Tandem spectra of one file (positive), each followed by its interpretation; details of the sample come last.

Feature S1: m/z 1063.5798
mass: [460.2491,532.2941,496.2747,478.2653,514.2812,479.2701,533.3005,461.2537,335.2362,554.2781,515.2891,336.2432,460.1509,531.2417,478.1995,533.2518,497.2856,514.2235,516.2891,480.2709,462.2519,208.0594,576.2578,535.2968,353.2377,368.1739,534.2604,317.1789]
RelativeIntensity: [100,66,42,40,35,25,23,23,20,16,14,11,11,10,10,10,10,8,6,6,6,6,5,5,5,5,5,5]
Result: The ion is C52H91N2O16S2+. Class: Steroids and steroid derivatives. Confidence 0.94. RT 218 s.
Peak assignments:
208.0594 C10H10NO4+
317.1789 C16H29O4S+

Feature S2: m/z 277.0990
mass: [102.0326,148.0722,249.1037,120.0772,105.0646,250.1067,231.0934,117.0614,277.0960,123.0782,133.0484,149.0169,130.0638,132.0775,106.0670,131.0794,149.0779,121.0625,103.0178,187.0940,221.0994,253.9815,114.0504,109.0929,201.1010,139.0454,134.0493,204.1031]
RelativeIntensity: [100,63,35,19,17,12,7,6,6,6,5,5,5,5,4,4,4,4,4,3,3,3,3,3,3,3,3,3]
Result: Likely formula C14H16N2O2S ([M+H]+, ion C14H17N2O2S+). Class: Azolidines. Confidence 0.94. RT 253 s.
Peak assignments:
102.0326 C7H4N+
105.0646 C3H9N2O2+
130.0638 C9H8N+
149.0169 C7H5N2S+
231.0934 C13H15N2S+ (loss of CH2O2)
249.1037 C13H17N2OS+ (loss of CO)

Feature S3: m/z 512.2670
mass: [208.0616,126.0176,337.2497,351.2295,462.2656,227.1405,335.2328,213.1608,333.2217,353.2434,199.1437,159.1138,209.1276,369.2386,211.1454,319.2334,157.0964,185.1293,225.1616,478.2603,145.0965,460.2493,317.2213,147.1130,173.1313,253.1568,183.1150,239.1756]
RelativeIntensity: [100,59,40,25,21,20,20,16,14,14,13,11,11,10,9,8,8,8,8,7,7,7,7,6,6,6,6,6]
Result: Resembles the [M+H-2H2O]+ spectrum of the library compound (CC(CCC(=O)NCCS(=O)(=O)O)C1C(O)CC2C3C(O)CC4CC(O)CCC4(C)C3CCC21C, m/z 480.2778); the precursor differs by +O2. 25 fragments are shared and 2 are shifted. That gives C26H42NO7S+. The scaffold is a hypothesis. RT 236 s.
Peak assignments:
126.0176 C5H4NO3+
173.1313 C13H17+
183.1150 C14H15+
225.1616 C17H21+
227.1405 C16H19O+
337.2497 C24H33O+
351.2295 C24H31O2+
369.2386 C24H33O3+

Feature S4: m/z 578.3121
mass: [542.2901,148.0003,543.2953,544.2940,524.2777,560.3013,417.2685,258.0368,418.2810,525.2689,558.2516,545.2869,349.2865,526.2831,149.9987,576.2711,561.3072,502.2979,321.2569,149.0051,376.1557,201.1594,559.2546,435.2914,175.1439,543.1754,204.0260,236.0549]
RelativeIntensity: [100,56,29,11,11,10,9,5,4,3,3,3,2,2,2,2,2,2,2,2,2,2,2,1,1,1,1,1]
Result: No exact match. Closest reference: Taurodeoxycholic acid, CC(CCC(=O)NCCS(=O)(=O)O)C1CCC2C3CCC4CC(O)CCC4(C)C3CC(O)C12C ([M+Na]+ 522.2860), shifted by +56.0262 (+C3H4O). 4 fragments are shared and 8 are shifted. So [M+Na]+ of C29H49NO7S. The scaffold is a hypothesis. RT 300 s.
Peak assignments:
148.0003 C5H3NNaO3+
149.9987 C5H5NNaOS+
204.0260 C8H7NNaO4+
418.2810 C21H40NO7+
560.3013 C29H47NNaO6S+ (loss of H2O)

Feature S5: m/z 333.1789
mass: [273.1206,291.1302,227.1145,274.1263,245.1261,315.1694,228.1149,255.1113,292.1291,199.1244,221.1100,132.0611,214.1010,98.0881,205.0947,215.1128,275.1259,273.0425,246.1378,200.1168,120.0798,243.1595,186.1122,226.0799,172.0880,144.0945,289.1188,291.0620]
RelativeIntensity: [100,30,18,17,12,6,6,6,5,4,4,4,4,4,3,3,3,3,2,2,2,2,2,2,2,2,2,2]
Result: Likely formula C18H24N2O4 ([M+H]+, ion C18H25N2O4+). Confidence 0.94. RT 229 s.
Peak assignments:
199.1244 C13H15N2+
245.1261 C14H17N2O2+ (loss of C4H8O2)
255.1113 C15H15N2O2+ (loss of C3H10O2)
273.1206 C15H17N2O3+ (loss of C3H8O)
315.1694 C18H23N2O3+ (loss of H2O)

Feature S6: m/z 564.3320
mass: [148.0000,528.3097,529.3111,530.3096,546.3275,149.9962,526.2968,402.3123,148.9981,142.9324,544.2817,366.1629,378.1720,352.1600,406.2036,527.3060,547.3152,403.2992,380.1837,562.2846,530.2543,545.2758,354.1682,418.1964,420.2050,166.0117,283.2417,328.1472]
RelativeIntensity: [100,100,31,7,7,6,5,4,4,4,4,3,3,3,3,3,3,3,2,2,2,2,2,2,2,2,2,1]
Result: Likely formula C29H51NO6S ([M+Na]+, ion C29H51NNaO6S+). Class: Steroids and steroid derivatives. Confidence 0.98. RT 324 s.
Peak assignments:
148.0000 C5H3NNaO3+
Possible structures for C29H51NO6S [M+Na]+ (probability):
3alpha,7alpha-dihydroxy-5beta-cholestan-26-oyl taurine, CC(CCCC(C)C1CCC2C3C(O)CC4CC(O)CCC4(C)C3CCC12C)C(=O)NCCS(=O)(=O)O, p=0.30
CC(CCCCCC(=O)NCCS(=O)(=O)O)C1CCC2C3CCC4CC(O)CCC4(C)C3CC(O)C12C (in silico), p=0.03
other, p=0.67

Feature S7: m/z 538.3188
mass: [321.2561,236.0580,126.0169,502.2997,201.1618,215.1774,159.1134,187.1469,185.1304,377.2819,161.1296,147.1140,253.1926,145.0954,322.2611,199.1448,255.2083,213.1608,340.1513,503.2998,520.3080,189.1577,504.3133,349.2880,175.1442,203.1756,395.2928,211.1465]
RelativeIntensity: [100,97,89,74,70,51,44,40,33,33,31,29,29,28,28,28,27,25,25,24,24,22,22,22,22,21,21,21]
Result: The ion is C29H48NO6S+. Class: Steroids and steroid derivatives. Confidence 0.99. RT 296 s.
Peak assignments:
126.0169 C5H4NO3+
185.1304 C14H17+
187.1469 C14H19+
201.1618 C15H21+
211.1465 C16H19+
215.1774 C16H23+
236.0580 C8H14NO5S+
253.1926 C19H25+
255.2083 C19H27+
321.2561 C24H33+
349.2880 C26H37+
377.2819 C27H37O+
395.2928 C27H39O2+
502.2997 C29H44NO4S+ (loss of 2 H2O)
520.3080 C29H46NO5S+ (loss of H2O)

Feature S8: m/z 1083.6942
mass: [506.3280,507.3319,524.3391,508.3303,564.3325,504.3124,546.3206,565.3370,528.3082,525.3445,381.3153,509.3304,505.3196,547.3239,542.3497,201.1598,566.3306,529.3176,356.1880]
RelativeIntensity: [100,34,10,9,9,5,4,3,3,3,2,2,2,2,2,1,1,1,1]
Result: The ion is C58H103N2O12S2+. Confidence 0.94. RT 322 s.
Possible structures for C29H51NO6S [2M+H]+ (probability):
3alpha,7alpha-dihydroxy-5beta-cholestan-26-oyl taurine, CC(CCCC(C)C1CCC2C3C(O)CC4CC(O)CCC4(C)C3CCC12C)C(=O)NCCS(=O)(=O)O, p=0.30
other, p=0.70

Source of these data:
Source given for the study: animalia
MS platform: maXis
Preparation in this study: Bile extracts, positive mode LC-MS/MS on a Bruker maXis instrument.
Material: bile
Method: positive mode LC-MS/MS, maXis
Data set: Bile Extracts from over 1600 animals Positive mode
Tags: Bile Acids, Animals, Bile Salts
